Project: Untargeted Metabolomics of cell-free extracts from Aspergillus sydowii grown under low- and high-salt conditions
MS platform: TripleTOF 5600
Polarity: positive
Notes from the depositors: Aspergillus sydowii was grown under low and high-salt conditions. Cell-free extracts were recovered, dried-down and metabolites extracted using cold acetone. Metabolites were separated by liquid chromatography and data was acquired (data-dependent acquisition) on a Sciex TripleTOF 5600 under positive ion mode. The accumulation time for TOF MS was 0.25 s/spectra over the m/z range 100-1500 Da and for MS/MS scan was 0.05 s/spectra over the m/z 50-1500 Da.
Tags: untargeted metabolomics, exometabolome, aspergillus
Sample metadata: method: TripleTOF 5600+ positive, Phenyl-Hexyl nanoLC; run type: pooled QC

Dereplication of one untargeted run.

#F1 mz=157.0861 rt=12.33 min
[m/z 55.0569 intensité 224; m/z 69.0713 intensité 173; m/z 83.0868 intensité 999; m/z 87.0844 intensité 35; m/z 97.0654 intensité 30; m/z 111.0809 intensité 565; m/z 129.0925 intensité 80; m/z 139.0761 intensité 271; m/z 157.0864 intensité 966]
Ion formula C8H13O3+; adduct and structure open. (p = 1.00).
Peaks:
83.0868: C6H11+ (loss of C2H2O3)
111.0809: C7H11O+ (loss of CH2O2)
139.0761: C8H11O2+ (loss of H2O)
157.0864: C8H13O3+ (precursor)

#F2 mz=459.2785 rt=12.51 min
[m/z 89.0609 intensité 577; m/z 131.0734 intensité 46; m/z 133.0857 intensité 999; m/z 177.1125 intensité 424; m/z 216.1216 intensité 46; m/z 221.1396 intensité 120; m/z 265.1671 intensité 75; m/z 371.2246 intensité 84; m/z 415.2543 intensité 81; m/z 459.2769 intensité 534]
Tentative: decaethylene glycol (C20H42O11, [M+H]+), OCCOCCOCCOCCOCCOCCOCCOCCOCCOCCO, or a close isomer.
Peaks:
89.0609: C4H9O2+
133.0857: C6H13O3+
177.1125: C8H17O4+
221.1396: C10H21O5+
415.2543: C18H39O10+ (loss of C2H4O)
459.2769: C20H43O11+ (precursor)

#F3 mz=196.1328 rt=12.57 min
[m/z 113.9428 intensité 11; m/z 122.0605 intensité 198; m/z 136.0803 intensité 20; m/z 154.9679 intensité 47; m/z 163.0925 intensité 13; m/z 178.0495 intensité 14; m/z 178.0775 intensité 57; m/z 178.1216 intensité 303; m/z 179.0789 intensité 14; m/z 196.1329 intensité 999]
Ion formula C11H18NO2+; adduct and structure open. (p = 0.99).
Peaks:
122.0605: C7H8NO+ (loss of C4H10O)
178.1216: C11H16NO+ (loss of H2O)
196.1329: C11H18NO2+ (precursor)

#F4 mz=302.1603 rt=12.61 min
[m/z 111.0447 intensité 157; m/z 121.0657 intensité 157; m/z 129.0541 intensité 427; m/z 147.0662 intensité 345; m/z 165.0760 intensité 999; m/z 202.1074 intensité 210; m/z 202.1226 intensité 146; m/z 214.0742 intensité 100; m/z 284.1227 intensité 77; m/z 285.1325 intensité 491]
Ion formula C14H24NO6+; adduct and structure open. (p = 0.98).
Peaks:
111.0447: C6H7O2+ (loss of C8H17NO4)
121.0657: C8H9O+ (loss of C6H15NO5)
129.0541: C6H9O3+ (loss of C8H15NO3)
147.0662: C6H11O4+ (loss of C8H13NO2)
165.0760: C6H13O5+ (loss of C8H11NO)
202.1074: C9H16NO4+ (loss of C5H8O2)
202.1226: C13H16NO+ (loss of CH8O5)
285.1325: C14H21O6+ (loss of NH3)

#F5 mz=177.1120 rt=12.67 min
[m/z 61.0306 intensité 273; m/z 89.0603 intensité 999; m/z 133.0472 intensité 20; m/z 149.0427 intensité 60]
Ion formula C8H17O4+; adduct and structure open. (p = 1.00).
Peaks:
89.0603: C4H9O2+ (loss of C4H8O2)

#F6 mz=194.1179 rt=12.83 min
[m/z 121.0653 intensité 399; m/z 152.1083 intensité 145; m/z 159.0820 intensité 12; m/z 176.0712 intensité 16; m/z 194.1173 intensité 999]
Ion C11H16NO2+, likely [M+H]+ of C11H15NO2; structure open. (p = 0.92).
Candidates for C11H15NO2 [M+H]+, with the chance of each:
0.36 N-[2-(4-hydroxyphenyl)ethyl]-N-methylacetamide, CC(=O)N(C)CCc1ccc(O)cc1
0.64 not listed
Peaks:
121.0653: C8H9O+ (loss of C3H7NO)
152.1083: C9H14NO+ (loss of C2H2O)
194.1173: C11H16NO2+ (precursor)

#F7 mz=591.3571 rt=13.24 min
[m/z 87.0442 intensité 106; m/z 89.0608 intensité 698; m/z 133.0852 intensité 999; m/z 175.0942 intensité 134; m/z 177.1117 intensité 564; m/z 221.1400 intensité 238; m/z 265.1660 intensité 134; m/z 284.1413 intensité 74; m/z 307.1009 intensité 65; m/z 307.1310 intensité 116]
Level 3: C26H54O14 | [M+H]+ | HO-PEG13-OH or isomer | OCCOCCOCCOCCOCCOCCOCCOCCOCCOCCOCCOCCOCCO.
Peaks:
87.0442: C4H7O2+
89.0608: C4H9O2+
133.0852: C6H13O3+
177.1117: C8H17O4+
221.1400: C10H21O5+
265.1660: C12H25O6+

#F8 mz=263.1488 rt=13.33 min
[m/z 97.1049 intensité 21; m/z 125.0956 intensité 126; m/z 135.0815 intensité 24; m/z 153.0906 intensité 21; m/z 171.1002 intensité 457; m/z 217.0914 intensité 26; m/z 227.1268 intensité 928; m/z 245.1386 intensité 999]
Ion C12H23O6+, likely [M+H]+ of C12H22O6; structure open. (p = 0.96).
Peaks:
125.0956: C8H13O+ (loss of C4H10O5)
227.1268: C12H19O4+ (loss of 2 H2O)
245.1386: C12H21O5+ (loss of H2O)

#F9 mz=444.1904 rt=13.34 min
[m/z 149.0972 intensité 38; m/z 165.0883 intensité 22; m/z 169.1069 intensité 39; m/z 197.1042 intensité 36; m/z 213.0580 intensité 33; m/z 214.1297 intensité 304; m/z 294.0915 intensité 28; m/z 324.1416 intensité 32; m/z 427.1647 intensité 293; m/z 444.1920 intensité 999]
Ion C18H30N5O6S+, likely [M+H]+ of C18H29N5O6S; structure open. Class: Carboxylic acids and derivatives. (p = 0.98).
Peaks:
149.0972: C10H13O+
165.0883: C5H13N2O4+
197.1042: C8H13N4O2+
213.0580: C10H13O3S+
214.1297: C8H16N5O2+
294.0915: C13H16N3O3S+ (loss of C5H14N2O3)
427.1647: C18H27N4O6S+ (loss of NH3)
444.1920: C18H30N5O6S+ (precursor)

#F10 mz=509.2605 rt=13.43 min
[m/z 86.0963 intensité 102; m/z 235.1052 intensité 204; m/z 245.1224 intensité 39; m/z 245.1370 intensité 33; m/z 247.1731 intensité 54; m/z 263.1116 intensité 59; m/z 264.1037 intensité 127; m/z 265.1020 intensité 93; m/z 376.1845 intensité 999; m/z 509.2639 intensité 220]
Ion C24H37N4O8+, likely [M+H]+ of C24H36N4O8; structure open. Class: Polypeptides. (p = 0.90).
Peaks:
86.0963: C5H12N+
264.1037: C17H14NO2+
509.2639: C24H37N4O8+ (precursor)

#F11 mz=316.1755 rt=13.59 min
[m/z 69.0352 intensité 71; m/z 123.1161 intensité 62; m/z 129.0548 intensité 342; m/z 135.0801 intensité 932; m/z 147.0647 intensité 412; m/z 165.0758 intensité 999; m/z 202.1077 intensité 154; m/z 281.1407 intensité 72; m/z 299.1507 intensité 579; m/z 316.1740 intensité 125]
Ion formula C15H26NO6+; adduct and structure open. (p = 0.97).
Peaks:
123.1161: C9H15+ (loss of C6H11NO6)
129.0548: C6H9O3+ (loss of C9H17NO3)
135.0801: C9H11O+ (loss of C6H15NO5)
147.0647: C6H11O4+ (loss of C9H15NO2)
165.0758: C6H13O5+ (loss of C9H13NO)
202.1077: C9H16NO4+ (loss of C6H10O2)
281.1407: C15H21O5+ (loss of H2O + NH3)
299.1507: C15H23O6+ (loss of NH3)
316.1740: C15H26NO6+ (precursor)

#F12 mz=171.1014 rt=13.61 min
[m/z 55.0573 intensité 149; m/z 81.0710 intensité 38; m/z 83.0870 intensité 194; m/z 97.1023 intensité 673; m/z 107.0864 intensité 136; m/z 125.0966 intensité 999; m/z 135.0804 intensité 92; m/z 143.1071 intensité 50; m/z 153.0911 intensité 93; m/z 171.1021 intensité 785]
Ion formula C9H15O3+; adduct and structure open. (p = 0.98).
Peaks:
97.1023: C7H13+ (loss of C2H2O3)
107.0864: C8H11+ (loss of CH2O2 + H2O)
125.0966: C8H13O+ (loss of CH2O2)
135.0804: C9H11O+ (loss of 2 H2O)
143.1071: C8H15O2+ (loss of CO)
153.0911: C9H13O2+ (loss of H2O)
171.1021: C9H15O3+ (precursor)

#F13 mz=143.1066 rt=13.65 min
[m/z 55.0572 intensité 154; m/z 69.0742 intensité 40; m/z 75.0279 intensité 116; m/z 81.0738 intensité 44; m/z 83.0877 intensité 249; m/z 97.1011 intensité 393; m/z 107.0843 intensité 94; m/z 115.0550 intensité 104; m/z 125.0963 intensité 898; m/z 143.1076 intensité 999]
Ion formula C8H15O2+; adduct and structure open. This ion alone may not settle the call. (p = 0.97).
Peaks:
97.1011: C7H13+ (loss of CH2O2)
125.0963: C8H13O+ (loss of H2O)
143.1076: C8H15O2+ (precursor)

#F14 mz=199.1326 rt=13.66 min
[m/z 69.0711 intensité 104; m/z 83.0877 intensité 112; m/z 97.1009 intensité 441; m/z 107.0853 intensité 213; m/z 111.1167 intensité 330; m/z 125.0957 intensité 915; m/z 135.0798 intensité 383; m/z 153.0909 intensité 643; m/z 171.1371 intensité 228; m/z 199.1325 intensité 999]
Ion formula C11H19O3+; adduct and structure open. (p = 1.00).
Peaks:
69.0711: C5H9+ (loss of C6H10O3)
97.1009: C7H13+ (loss of C4H6O3)
107.0853: C8H11+ (loss of C3H8O3)
111.1167: C8H15+ (loss of C3H4O3)
125.0957: C8H13O+ (loss of C3H6O2)
135.0798: C9H11O+ (loss of C2H8O2)
153.0909: C9H13O2+ (loss of C2H6O)
171.1371: C10H19O2+ (loss of CO)
199.1325: C11H19O3+ (precursor)

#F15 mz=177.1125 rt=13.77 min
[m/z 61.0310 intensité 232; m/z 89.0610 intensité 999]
Ion formula C8H17O4+; adduct and structure open. (p = 1.00).
Peaks:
89.0610: C4H9O2+ (loss of C4H8O2)

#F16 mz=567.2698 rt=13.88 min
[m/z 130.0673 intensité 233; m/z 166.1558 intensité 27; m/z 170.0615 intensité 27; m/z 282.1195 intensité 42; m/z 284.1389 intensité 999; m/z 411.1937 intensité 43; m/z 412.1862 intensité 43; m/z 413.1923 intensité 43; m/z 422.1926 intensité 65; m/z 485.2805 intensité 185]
Ion formula C32H35N6O4+; adduct and structure open. (p = 1.00).
Peaks:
282.1195: C11H16N5O4+
284.1389: C16H18N3O2+
485.2805: C29H35N5O2+•

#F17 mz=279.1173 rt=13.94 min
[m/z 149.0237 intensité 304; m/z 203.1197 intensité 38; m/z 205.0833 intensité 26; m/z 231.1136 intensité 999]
Ion C14H19N2O2S+, likely [M+H]+ of C14H18N2O2S; structure open. (p = 0.96).
Candidates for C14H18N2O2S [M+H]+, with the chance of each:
0.20 3-benzyl-6-(2-methylsulfanylethyl)piperazine-2,5-dione, CSCCC1NC(=O)C(Cc2ccccc2)NC1=O (in silico)
0.80 not listed
Peaks:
231.1136: C13H15N2O2+ (loss of CH4S)

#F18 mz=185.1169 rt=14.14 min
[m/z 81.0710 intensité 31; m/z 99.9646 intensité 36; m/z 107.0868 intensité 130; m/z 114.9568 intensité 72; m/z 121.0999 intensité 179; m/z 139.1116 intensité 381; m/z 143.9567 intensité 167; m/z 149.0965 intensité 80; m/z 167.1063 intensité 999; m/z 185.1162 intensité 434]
Ion C10H17O3+, likely [M+H]+ of C10H16O3; structure open. (p = 0.93).
Peaks:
107.0868: C8H11+ (loss of C2H6O3)
139.1116: C9H15O+ (loss of CH2O2)
149.0965: C10H13O+ (loss of 2 H2O)
167.1063: C10H15O2+ (loss of H2O)
185.1162: C10H17O3+ (precursor)

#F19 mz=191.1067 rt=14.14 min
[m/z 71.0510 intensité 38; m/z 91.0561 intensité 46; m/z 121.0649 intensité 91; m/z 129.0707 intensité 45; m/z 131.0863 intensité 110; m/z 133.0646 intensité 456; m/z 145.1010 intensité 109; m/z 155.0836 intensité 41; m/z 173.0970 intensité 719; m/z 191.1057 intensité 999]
Ion C12H15O2+, likely [M+H]+ of C12H14O2; structure open. (p = 0.94).
Candidates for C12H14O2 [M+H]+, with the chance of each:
0.13 1-phenylhexane-1,5-dione, CC(=O)CCCC(=O)c1ccccc1
0.87 not listed
Peaks:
121.0649: C8H9O+ (loss of C4H6O)
129.0707: C10H9+ (loss of C2H6O2)
131.0863: C10H11+ (loss of C2H4O2)
133.0646: C9H9O+ (loss of C3H6O)
145.1010: C11H13+ (loss of CH2O2)
173.0970: C12H13O+ (loss of H2O)
191.1057: C12H15O2+ (precursor)

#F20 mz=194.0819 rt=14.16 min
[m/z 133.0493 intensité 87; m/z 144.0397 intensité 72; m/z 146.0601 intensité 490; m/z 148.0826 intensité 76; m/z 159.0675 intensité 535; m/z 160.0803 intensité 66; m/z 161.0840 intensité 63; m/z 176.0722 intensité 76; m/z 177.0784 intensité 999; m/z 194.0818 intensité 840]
Ion C10H12NO3+, likely [M+H]+ of C10H11NO3; structure open. (p = 0.72).
Peaks:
146.0601: C9H8NO+ (loss of CH4O2)
159.0675: C10H9NO+•
177.0784: C10H11NO2+•
194.0818: C10H12NO3+ (precursor)

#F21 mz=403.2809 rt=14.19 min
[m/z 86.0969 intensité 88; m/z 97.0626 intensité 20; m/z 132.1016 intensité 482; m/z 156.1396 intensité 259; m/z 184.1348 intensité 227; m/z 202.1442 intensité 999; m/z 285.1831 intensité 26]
Ion formula C20H39N2O6+; adduct and structure open. Class: Carboxylic acids and derivatives. (p = 1.00).
Peaks:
86.0969: C5H12N+
132.1016: C6H14NO2+
156.1396: C9H18NO+
184.1348: C10H18NO2+
202.1442: C10H20NO3+

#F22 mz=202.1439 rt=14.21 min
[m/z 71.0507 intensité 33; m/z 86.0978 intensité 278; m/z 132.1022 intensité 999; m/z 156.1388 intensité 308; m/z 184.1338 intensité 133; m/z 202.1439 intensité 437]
Ion formula C10H20NO3+; adduct and structure open. (p = 0.92).
Peaks:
132.1022: C6H14NO2+ (loss of C4H6O)
156.1388: C9H18NO+ (loss of CH2O2)
184.1338: C10H18NO2+ (loss of H2O)
202.1439: C10H20NO3+ (precursor)

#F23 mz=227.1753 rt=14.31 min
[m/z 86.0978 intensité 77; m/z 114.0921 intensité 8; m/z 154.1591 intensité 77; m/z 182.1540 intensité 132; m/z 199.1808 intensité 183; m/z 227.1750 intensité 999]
Ion C12H23N2O2+, likely [M+H]+ of C12H22N2O2; structure open. Class: Carboxylic acids and derivatives. (p = 0.99).
Candidates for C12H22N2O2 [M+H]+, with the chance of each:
0.28 Cyclo(L-leucyl-leucyl), CC(C)CC1NC(=O)C(CC(C)C)NC1=O
0.14 Cyclo-(Leu-Ile), CCC(C)C1N=C(O)C(CC(C)C)N=C1O
0.07 cyclo(L-isoleucyl-isoleucyl), CCC(C)C1NC(=O)C(C(C)CC)NC1=O
0.51 not listed
Peaks:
114.0921: C6H12NO+ (loss of C6H11NO)
154.1591: C10H20N+ (loss of C2H3NO2)
182.1540: C11H20NO+ (loss of CH3NO)
199.1808: C11H23N2O+ (loss of CO)
227.1750: C12H23N2O2+ (precursor)

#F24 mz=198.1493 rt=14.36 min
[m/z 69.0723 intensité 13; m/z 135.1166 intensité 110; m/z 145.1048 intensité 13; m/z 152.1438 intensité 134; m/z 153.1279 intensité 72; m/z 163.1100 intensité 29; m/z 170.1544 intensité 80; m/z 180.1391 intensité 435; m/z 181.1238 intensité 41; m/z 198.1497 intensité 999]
Ion formula C11H20NO2+; adduct and structure open. (p = 1.00).
Candidates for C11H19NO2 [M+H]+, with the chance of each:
0.11 azacyclododecane-2,12-dione, O=C1CCCCCCCCCC(=O)N1
0.89 not listed
Peaks:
135.1166: C10H15+ (loss of CH5NO2)
152.1438: C10H18N+ (loss of CH2O2)
153.1279: C10H17O+ (loss of CH3NO)
170.1544: C10H20NO+ (loss of CO)
180.1391: C11H18NO+ (loss of H2O)
181.1238: C11H17O2+ (loss of NH3)
198.1497: C11H20NO2+ (precursor)

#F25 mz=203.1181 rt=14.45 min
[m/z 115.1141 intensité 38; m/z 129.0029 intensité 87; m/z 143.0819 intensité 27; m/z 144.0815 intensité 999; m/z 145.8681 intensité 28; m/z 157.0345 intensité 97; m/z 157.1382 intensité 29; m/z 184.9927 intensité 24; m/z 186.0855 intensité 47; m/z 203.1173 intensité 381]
Ion C12H15N2O+, likely [M+H]+ of C12H14N2O; structure open. (p = 0.95).
Candidates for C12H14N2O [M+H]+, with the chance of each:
0.35 N-Acetyltryptamine, CC(=O)NCCc1c[nH]c2ccccc12
0.65 not listed
Peaks:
144.0815: C10H10N+ (loss of C2H5NO)
203.1173: C12H15N2O+ (precursor)

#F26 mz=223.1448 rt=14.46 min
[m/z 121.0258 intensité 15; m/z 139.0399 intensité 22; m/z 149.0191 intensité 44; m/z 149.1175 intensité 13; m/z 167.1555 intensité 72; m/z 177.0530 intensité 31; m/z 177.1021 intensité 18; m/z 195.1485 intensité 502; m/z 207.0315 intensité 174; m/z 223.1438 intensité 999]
Ion formula C12H19N2O2+; adduct and structure open. (p = 0.97).
Peaks:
167.1555: C10H19N2+ (loss of C2O2)
195.1485: C11H19N2O+ (loss of CO)
223.1438: C12H19N2O2+ (precursor)

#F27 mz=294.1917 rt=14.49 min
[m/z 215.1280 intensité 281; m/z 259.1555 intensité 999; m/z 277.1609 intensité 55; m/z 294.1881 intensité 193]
Ion C13H28NO6+, likely [M+NH4]+ of C13H24O6; structure open. (p = 0.98).
Candidates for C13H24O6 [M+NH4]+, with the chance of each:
0.43 bis(2-hydroxyethyl) nonanedioate, O=C(CCCCCCCC(=O)OCCO)OCCO
0.18 9-[2-(2-hydroxyethoxy)ethoxy]-9-oxononanoic acid, O=C(O)CCCCCCCC(=O)OCCOCCO
0.07 bis(2-hydroxyethyl) 2,2-di(propan-2-yl)propanedioate, CC(C)C(C(=O)OCCO)(C(=O)OCCO)C(C)C
0.32 not listed
Peaks:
215.1280: C11H19O4+ (loss of C2H9NO2)
259.1555: C13H23O5+ (loss of H2O + NH3)
294.1881: C13H28NO6+ (precursor)

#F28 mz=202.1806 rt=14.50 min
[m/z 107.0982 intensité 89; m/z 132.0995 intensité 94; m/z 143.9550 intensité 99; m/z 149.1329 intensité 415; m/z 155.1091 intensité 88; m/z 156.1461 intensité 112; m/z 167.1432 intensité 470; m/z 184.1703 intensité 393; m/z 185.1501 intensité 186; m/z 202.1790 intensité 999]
Ion formula C11H24NO2+; adduct and structure open. (p = 0.99).
Candidates, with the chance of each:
0.15 11-aminoundecanoicacid, NCCCCCCCCCCC(=O)O as [M+H]+
0.06 gamma-Undecalactone, CCCCCCCC1CCC(=O)O1 as [M+NH4]+
0.79 not listed
Peaks:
149.1329: C11H17+ (loss of 2 H2O + NH3)
167.1432: C11H19O+ (loss of H2O + NH3)
184.1703: C11H22NO+ (loss of H2O)
202.1790: C11H24NO2+ (precursor)

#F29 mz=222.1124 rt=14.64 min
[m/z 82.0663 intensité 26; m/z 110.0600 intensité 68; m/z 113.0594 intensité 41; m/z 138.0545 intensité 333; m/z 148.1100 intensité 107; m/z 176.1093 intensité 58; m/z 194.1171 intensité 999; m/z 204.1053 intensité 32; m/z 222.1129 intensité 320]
Ion C12H16NO3+, likely [M+H]+ of C12H15NO3; structure open. (p = 0.77).
Candidates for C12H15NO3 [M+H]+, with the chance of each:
0.42 CCC(C)C1C(=O)OCc2ccc(C=O)n21
0.03 Cc1ccc(C=O)n1C1C(=O)OC(C)C1C (in silico)
0.55 not listed
Peaks:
110.0600: C6H8NO+ (loss of C6H8O2)
113.0594: C6H9O2+ (loss of C6H7NO)
138.0545: C7H8NO2+ (loss of C5H8O)
194.1171: C11H16NO2+ (loss of CO)
222.1129: C12H16NO3+ (precursor)

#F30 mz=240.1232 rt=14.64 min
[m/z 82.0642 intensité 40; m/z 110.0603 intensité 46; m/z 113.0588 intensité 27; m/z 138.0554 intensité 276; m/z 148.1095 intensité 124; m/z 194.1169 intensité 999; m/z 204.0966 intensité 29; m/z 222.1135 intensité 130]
Ion C12H18NO4+, likely [M+H]+ of C12H17NO4; structure open. (p = 0.98).
Peaks:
110.0603: C6H8NO+ (loss of C6H10O3)
138.0554: C7H8NO2+ (loss of C5H10O2)
194.1169: C11H16NO2+ (loss of CH2O2)
222.1135: C12H16NO3+ (loss of H2O)

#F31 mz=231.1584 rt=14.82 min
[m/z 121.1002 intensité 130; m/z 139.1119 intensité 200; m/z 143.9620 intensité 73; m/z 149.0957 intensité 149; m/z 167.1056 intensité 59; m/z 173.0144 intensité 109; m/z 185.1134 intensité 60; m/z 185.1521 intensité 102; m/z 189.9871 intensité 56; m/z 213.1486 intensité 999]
Ion C12H23O4+, likely [M+H]+ of C12H22O4; structure open. (p = 0.95).
Candidates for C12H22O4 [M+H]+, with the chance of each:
0.18 10-ethoxy-10-oxodecanoic acid, CCOC(=O)CCCCCCCCC(=O)O
0.82 not listed
Peaks:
121.1002: C9H13+ (loss of C3H10O4)
139.1119: C9H15O+ (loss of C3H8O3)
149.0957: C10H13O+ (loss of C2H10O3)
213.1486: C12H21O3+ (loss of H2O)

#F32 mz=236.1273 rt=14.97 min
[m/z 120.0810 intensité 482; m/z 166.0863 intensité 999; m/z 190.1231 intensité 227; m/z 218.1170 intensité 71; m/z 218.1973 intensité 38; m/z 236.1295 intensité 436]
Phe-C4:0, C13H17NO3, [M+H]+, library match (level 2). SMILES C(=O)(CCC)NC(Cc1ccccc1)C(=O)O Isomers are not excluded.
Peaks:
120.0810: C8H10N+ phenylalanine immonium
166.0863: C9H12NO2+ (loss of C4H6O)
190.1231: C12H16NO+ (loss of CH2O2)
236.1295: C13H18NO3+ (precursor)

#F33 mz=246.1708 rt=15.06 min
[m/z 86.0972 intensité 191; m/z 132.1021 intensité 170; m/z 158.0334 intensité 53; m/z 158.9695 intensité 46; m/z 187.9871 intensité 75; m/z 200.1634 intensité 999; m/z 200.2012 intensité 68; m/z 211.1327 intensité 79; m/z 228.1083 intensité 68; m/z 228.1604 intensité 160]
Ion formula C12H24NO4+; adduct and structure open. Class: Carboxylic acids and derivatives. (p = 1.00).
Peaks:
86.0972: C5H12N+ (loss of C7H12O4)
132.1021: C6H14NO2+ (loss of C6H10O2)
200.1634: C11H22NO2+ (loss of CH2O2)
211.1327: C12H19O3+ (loss of H2O + NH3)
228.1604: C12H22NO3+ (loss of H2O)

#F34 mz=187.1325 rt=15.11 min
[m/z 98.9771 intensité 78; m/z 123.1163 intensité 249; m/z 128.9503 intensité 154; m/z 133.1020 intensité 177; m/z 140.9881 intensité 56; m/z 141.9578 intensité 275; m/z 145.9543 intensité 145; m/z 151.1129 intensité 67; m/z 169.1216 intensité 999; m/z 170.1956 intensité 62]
Ion C10H19O3+, likely [M+H]+ of C10H18O3; structure open. (p = 0.97).
Candidates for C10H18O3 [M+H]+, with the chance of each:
0.26 10-oxocapric acid, O=CCCCCCCCCC(=O)O
0.09 9-oxo capric acid, CC(=O)CCCCCCCC(=O)O
0.06 4-Oxodecanoic acid, CCCCCCC(=O)CCC(=O)O
0.59 not listed
Peaks:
123.1163: C9H15+ (loss of CH2O2 + H2O)
133.1020: C10H13+ (loss of 3 H2O)
151.1129: C10H15O+ (loss of 2 H2O)
169.1216: C10H17O2+ (loss of H2O)

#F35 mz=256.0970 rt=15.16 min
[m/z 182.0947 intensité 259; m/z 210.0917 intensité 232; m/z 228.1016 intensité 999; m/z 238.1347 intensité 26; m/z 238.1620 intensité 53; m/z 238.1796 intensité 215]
Ion C15H14NO3+, likely [M+H]+ of C15H13NO3; structure open. (p = 0.82).
Peaks:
210.0917: C14H12NO+ (loss of CH2O2)
228.1016: C14H14NO2+ (loss of CO)

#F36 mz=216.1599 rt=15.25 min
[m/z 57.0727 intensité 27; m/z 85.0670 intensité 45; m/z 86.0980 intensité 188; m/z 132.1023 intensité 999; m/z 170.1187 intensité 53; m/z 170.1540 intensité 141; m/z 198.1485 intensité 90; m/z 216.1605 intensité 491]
Ion C11H22NO3+, likely [M+H]+ of C11H21NO3; structure open. Class: Carboxylic acids and derivatives. (p = 0.98).
Candidates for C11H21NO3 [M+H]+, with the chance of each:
0.05 4-methyl-2-(3-methylbutanoylamino)pentanoic acid, CC(C)CC(=O)NC(CC(C)C)C(=O)O (in silico)
0.05 4-methyl-2-(2-methylbutanoylamino)pentanoic acid, CCC(C)C(=O)NC(CC(C)C)C(=O)O
0.90 not listed
Peaks:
132.1023: C6H14NO2+ (loss of C5H8O)
170.1187: C9H16NO2+ (loss of C2H6O)
170.1540: C10H20NO+ (loss of CH2O2)
198.1485: C11H20NO2+ (loss of H2O)
216.1605: C11H22NO3+ (precursor)

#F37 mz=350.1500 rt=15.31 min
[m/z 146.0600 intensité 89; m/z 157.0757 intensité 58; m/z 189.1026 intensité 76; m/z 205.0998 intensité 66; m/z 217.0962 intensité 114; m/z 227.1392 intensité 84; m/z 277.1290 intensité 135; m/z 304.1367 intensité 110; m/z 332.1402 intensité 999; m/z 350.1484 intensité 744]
Ion C20H20N3O3+, likely [M+H]+ of C20H19N3O3; structure open. (p = 0.92).
Candidates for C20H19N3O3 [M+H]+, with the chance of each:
0.48 O=C1NC(Cc2ccccc2)C(=O)N2C1CC1(O)c3ccccc3NC21
0.05 O=C1NC(Cc2cn(O)c3ccccc23)C(=O)NC1Cc1ccccc1
0.47 not listed
Peaks:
146.0600: C9H8NO+
157.0757: C10H9N2+ (loss of C10H11NO3)
189.1026: C11H13N2O+ (loss of C9H7NO2)
217.0962: C12H13N2O2+ (loss of C8H7NO)
332.1402: C20H18N3O2+ (loss of H2O)
350.1484: C20H20N3O3+ (precursor)

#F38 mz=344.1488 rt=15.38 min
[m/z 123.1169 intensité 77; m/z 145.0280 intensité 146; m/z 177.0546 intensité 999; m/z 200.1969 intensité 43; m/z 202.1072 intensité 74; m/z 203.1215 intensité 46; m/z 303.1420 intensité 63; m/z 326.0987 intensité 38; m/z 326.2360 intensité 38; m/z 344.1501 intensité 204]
Ion formula C19H22NO5+; adduct and structure open. (p = 0.99).
Peaks:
123.1169: C9H15+
145.0280: C9H5O2+ (loss of C10H17NO3)
177.0546: C10H9O3+ (loss of C9H13NO2)
202.1072: C9H16NO4+ (loss of C10H6O)
344.1501: C19H22NO5+ (precursor)
